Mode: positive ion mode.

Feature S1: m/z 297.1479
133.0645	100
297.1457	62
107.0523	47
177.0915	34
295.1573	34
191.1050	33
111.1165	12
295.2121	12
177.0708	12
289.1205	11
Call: Ion formula C19H21O3+; adduct and structure open. Estimated probability 0.93. Observed at 221 s.
Assigned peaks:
111.1165 C8H15+
133.0645 C9H9O+
177.0708 C14H9+
177.0915 C11H13O2+
191.1050 C12H15O2+
297.1457 C19H21O3+ (precursor)

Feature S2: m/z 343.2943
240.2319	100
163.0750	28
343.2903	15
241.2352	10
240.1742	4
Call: Ion formula C19H39N2O3+; adduct and structure open. Likely class: Carboxylic acids and derivatives. Estimated probability 1.00. Observed at 277 s.
Assigned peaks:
163.0750 C10H11O2+
240.2319 C15H30NO+

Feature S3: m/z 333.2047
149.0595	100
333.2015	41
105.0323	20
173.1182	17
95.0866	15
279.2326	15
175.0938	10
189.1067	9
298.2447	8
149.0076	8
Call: Ion formula C18H30NaO4+; adduct and structure open. This ion alone may not settle the call. Estimated probability 0.96. Observed at 295 s.
Assigned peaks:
95.0866 C7H11+
149.0595 C9H9O2+
173.1182 C9H17O3+
333.2015 C18H30NaO4+ (precursor)

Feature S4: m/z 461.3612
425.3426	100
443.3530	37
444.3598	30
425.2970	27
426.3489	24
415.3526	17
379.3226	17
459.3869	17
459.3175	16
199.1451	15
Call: Ion formula C29H49O4+; adduct and structure open. Estimated probability 0.94. Observed at 432 s.
Assigned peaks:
379.3226 C24H43O3+
415.3526 C28H47O2+
425.3426 C29H45O2+
443.3530 C29H47O3+

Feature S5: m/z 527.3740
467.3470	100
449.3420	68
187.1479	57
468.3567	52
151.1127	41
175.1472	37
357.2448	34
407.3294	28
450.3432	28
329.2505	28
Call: Ion formula C33H51O5+; adduct and structure open. Estimated probability 0.99. Observed at 476 s.
Assigned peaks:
151.1127 C10H15O+
175.1472 C13H19+
187.1479 C14H19+
329.2505 C22H33O2+
357.2448 C23H33O3+
407.3294 C29H43O+
449.3420 C31H45O2+
467.3470 C31H47O3+
Candidates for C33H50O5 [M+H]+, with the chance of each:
COC(=O)C12CCC3(C)C(=CCC4C5(C)CCC(=O)C(C)(C)C5CCC43C)C1CC(C)(C)C(OC(C)=O)C2 6%
COC(=O)C12CCC(C)=C(C=CC34OC3(C)CCC3C(C)(C)C(OC(C)=O)CCC34C)C1CC(C)(C)CC2 5%
not listed 89%

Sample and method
Sample origin: Homo sapiens
MS platform: maXis
Run details: method: reverse phase C18, positive ESI, maXis II; clinical group: deceased; material: skin swab; treatment: decomposition of donor body outdoors; extract: 80% methanol
Project: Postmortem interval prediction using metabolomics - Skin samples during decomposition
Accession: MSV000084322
